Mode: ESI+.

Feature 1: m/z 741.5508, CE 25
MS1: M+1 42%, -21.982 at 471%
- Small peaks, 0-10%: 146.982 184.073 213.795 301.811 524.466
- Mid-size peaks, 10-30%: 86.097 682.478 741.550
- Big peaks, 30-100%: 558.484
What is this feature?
Likely formula C39H79N2O7P ([M+Na]+, ion C39H79N2NaO7P+). Estimated probability 0.97. Observed at 7.2 min.

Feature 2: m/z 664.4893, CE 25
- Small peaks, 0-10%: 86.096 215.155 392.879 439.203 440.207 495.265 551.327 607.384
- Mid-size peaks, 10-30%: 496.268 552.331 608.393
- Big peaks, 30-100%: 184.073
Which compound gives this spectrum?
Likely formula C35H70NO8P ([M+H]+, ion C35H71NO8P+). Class: Glycerophospholipids. Estimated probability 0.97. Observed at 7.2 min.

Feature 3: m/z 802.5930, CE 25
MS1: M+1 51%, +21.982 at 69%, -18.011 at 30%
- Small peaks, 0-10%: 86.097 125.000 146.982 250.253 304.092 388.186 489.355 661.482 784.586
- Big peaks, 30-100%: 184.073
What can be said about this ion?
Lipid PC 36:2;O (C44H84NO9P, [M+H]+); chains and positions are not fixed. Estimated probability 0.92. Observed at 7.2 min.

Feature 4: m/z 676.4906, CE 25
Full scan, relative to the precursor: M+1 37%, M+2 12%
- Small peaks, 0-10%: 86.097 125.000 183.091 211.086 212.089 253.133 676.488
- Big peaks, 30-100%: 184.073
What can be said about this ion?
Fragments are those of a phosphatidylcholine. Mass fits PC 28:1, C36H70NO8P, as [M+H]+. Observed at 7.2 min.

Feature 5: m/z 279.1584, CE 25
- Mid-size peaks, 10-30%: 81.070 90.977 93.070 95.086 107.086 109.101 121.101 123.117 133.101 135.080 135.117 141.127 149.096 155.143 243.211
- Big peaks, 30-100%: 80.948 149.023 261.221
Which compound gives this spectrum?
Likely formula C16H22O4 ([M+H]+, ion C16H23O4+). Estimated probability 1.00. Observed at 7.2 min.
Chance of each structure for C16H22O4 [M+H]+: Dibutyl phthalate, CCCCOC(=O)c1ccccc1C(=O)OCCCC: 20%; Diisobutyl phthalate, CC(C)COC(=O)c1ccccc1C(=O)OCC(C)C: 4%; Octyl hydrogen phthalate, CCCCCCCCOC(=O)c1ccccc1C(=O)O: 4%; other: 72%

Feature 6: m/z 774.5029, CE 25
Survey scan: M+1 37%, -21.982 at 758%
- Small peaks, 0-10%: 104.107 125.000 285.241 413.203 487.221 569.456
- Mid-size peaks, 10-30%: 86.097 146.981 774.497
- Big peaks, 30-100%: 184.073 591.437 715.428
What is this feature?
Composition C42H74NNaO8P+; not identified further. Class: Glycerophospholipids. Estimated probability 0.96. Observed at 7.3 min.

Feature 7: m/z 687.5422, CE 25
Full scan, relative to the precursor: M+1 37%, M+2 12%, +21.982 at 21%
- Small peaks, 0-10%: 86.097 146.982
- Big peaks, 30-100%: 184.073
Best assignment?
Lipid SM 33:2;O2 (C38H75N2O6P, [M+H]+); chains and positions are not fixed. Estimated probability 0.90. Observed at 7.3 min.

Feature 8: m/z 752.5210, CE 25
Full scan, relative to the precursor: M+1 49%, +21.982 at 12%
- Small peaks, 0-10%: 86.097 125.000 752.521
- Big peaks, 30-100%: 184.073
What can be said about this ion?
Lipid PC 34:5 (C42H74NO8P, [M+H]+); chains and positions are not fixed. Estimated probability 0.99. Observed at 7.3 min.

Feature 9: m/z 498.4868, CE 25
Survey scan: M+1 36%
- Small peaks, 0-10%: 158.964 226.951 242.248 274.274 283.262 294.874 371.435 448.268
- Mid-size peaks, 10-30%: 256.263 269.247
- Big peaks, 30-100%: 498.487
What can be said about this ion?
Best formula C31H63NO3 as [M+H]+; not identified further. Observed at 7.3 min.

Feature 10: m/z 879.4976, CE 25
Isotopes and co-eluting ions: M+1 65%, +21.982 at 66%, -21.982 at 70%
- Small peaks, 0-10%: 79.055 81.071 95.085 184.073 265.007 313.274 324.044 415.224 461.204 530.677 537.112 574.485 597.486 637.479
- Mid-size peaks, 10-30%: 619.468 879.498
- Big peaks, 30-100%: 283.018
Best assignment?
Lipid PI 36:5 (C45H77O13P, [M+Na]+); chains and positions are not fixed. Estimated probability 0.96. Observed at 7.3 min.

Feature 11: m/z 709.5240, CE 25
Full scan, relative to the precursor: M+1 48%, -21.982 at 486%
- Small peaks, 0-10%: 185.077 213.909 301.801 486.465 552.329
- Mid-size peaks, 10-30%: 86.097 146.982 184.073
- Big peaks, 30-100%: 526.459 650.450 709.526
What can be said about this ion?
Lipid SM 33:2;O2 (C38H75N2O6P, [M+Na]+); chains and positions are not fixed. Estimated probability 0.99. Observed at 7.3 min.

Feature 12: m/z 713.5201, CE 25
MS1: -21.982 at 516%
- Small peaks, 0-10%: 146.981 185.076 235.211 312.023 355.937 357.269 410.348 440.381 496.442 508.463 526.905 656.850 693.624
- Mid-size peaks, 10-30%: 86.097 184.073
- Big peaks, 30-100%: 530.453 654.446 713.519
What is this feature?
Likely formula C37H75N2O7P ([M+Na]+, ion C37H75N2NaO7P+). Class: Sphingolipids. Estimated probability 0.92. Observed at 7.4 min.

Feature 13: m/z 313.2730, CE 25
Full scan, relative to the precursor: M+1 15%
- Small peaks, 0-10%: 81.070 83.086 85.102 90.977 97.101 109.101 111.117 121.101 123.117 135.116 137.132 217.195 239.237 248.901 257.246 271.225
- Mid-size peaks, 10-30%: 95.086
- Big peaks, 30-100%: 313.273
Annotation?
Composition C19H37O3+; not identified further. May be an in-source fragment. Estimated probability 1.00. Observed at 7.4 min.

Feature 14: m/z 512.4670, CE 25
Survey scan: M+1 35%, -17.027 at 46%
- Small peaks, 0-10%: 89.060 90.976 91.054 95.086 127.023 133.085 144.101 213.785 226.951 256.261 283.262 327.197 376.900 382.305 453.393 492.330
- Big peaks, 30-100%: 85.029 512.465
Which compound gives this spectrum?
Fragments are those of a acylcarnitine. Mass fits CAR 24:0, C31H61NO4, as [M+H]+. Observed at 7.4 min.

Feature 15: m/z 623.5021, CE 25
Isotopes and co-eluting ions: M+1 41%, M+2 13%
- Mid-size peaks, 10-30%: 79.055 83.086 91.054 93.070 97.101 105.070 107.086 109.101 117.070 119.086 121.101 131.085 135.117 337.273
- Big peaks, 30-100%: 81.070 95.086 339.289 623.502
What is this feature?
Composition C41H67O4+; not identified further. Class: Glycerolipids. Estimated probability 0.96. Observed at 7.5 min.

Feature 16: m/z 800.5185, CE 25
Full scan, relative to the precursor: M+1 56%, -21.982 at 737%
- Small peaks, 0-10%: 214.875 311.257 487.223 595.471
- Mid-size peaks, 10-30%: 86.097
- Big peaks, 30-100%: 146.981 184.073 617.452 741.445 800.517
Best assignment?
Likely formula C44H76NO8P ([M+Na]+, ion C44H76NNaO8P+). Estimated probability 0.91. Observed at 7.5 min.

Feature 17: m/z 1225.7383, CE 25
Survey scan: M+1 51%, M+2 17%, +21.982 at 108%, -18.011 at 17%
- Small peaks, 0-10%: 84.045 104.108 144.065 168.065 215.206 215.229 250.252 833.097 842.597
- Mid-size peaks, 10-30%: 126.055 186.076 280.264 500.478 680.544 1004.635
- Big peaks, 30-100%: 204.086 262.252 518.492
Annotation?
Likely formula C60H108N2O23 ([M+H]+, ion C60H109N2O23+). Estimated probability 0.91. Observed at 7.5 min.

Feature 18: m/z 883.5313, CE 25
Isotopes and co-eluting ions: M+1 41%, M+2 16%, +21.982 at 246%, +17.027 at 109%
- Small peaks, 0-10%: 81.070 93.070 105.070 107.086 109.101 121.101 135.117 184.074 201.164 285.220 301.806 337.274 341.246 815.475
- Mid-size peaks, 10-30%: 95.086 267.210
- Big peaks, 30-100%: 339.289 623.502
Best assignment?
Likely formula C47H79O13P ([M+H]+, ion C47H80O13P+). Class: Glycerophospholipids. Estimated probability 0.95. Observed at 7.5 min.

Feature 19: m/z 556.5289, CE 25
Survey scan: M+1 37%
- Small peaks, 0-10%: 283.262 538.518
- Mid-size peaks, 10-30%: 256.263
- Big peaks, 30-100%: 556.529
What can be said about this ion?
Composition C34H70NO4+; not identified further. Estimated probability 0.97. Observed at 7.5 min.

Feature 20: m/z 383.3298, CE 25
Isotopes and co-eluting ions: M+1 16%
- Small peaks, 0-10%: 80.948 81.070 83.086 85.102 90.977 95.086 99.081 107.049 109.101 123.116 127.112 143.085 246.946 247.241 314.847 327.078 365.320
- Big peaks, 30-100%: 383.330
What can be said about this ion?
Composition C27H43O+; not identified further. Estimated probability 1.00. Observed at 7.5 min.
Chance of each structure: 3,5-cholestadien-7-one, CC(C)CCCC(C)C1CCC2C3C(=O)C=C4C=CCCC4(C)C3CCC12C as [M+H]+: 14%; Cholest-4,6-Dien-3-One, CC(C)CCCC(C)C1CCC2C3C=CC4=CC(=O)CCC4(C)C3CCC12C as [M+H]+: 14%; CC(C)CCCC(C)C1CCC2C3C(C=O)=C4C=CCCC4(C)C3CCC12C as [M+H]+: 4%; 7-Oxocholesterol, CC(C)CCCC(C)C1CCC2C3C(=O)C=C4CC(O)CCC4(C)C3CCC12C as [M+H-H2O]+: 4%; other: 64%

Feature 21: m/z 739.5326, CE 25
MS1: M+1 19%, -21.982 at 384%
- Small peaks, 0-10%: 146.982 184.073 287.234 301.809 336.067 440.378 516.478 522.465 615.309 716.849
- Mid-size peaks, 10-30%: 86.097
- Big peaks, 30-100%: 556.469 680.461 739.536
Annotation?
Likely formula C39H77N2O7P ([M+Na]+, ion C39H77N2NaO7P+). Class: Sphingolipids. Estimated probability 0.93. Observed at 7.6 min.

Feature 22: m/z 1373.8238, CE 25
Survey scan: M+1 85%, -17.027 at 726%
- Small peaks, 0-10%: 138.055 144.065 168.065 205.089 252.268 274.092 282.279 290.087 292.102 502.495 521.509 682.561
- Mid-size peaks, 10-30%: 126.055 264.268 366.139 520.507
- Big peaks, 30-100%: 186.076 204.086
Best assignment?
Likely formula C65H117N3O26 ([M+NH4]+, ion C65H121N4O26+). Class: Sphingolipids. Estimated probability 0.97. Observed at 7.6 min.
Chance of each structure for C65H117N3O26 [M+NH4]+: GM2 d18:1/16:0, CCCCCCCCCCCCCC=CC(O)C(COC1OC(CO)C(OC2OC(CO)C(OC3OC(CO)C(O)C(O)C3NC(C)=O)C(OC3(C(=O)O)CC(O)C(NC(C)=O)C(C(O)C(O)CO)O3)C2O)C(O)C1O)NC(=O)CCCCCCCCCCCCCCC: 44%; GM2 d20:1/14:0, CCCCCCCCCCCCCCCC=CC(O)C(COC1OC(CO)C(OC2OC(CO)C(OC3OC(CO)C(O)C(O)C3NC(C)=O)C(OC3(C(=O)O)CC(O)C(NC(C)=O)C(C(O)C(O)CO)O3)C2O)C(O)C1O)NC(=O)CCCCCCCCCCCCC: 6%; other: 50%

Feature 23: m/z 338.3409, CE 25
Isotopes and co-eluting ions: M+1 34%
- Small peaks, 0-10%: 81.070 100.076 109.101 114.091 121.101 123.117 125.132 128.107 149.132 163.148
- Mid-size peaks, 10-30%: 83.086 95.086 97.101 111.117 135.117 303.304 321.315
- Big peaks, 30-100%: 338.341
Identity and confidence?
Composition C22H44NO+; not identified further. Class: Fatty Acyls. May be an in-source fragment. Estimated probability 1.00. Observed at 7.6 min.

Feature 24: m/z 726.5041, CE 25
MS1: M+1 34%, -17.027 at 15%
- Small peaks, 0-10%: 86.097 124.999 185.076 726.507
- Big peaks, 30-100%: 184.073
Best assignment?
Likely formula C40H72NO8P ([M+H]+, ion C40H73NO8P+). Class: Glycerophospholipids. Estimated probability 0.95. Observed at 7.6 min.

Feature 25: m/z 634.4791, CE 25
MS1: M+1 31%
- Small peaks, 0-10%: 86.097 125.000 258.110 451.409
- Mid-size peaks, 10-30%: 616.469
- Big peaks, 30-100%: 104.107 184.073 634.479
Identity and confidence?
Likely formula C34H68NO7P ([M+H]+, ion C34H69NO7P+). Class: Glycerophospholipids. Estimated probability 1.00. Observed at 7.6 min.

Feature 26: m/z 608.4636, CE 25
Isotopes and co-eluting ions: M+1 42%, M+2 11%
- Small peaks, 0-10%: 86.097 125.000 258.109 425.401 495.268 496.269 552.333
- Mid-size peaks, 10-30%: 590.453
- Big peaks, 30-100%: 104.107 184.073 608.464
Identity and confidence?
Fragments are those of a lysophosphatidylcholine. Mass fits LPC 24:0, C32H66NO7P, as [M+H]+. Observed at 7.6 min.

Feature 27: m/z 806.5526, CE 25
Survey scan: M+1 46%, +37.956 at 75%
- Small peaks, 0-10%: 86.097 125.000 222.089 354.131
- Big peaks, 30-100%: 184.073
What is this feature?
Composition C42H81NO11P+; not identified further. Class: Glycerophospholipids. Estimated probability 0.96. Observed at 7.6 min.

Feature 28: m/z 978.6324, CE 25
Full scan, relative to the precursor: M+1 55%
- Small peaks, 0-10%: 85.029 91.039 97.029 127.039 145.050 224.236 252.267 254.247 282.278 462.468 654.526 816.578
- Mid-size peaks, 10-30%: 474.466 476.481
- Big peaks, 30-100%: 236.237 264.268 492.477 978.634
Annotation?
Composition C50H92NO17+; not identified further. Class: Sphingolipids. Estimated probability 0.94. Observed at 7.6 min.

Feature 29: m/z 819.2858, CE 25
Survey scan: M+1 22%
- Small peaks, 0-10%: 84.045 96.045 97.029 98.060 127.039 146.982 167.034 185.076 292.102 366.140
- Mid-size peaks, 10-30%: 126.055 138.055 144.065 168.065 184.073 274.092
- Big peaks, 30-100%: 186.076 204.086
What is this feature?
Composition C31H51N2O23+; not identified further. Class: Organooxygen compounds. Estimated probability 0.95. Observed at 7.6 min.

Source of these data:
Species: Homo sapiens
Mass spectrometer: ABI Sciex 6600 TripleTOF
Genotype: wild type
Strain: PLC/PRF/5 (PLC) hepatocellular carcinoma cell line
Material: Cultured cells
Sample: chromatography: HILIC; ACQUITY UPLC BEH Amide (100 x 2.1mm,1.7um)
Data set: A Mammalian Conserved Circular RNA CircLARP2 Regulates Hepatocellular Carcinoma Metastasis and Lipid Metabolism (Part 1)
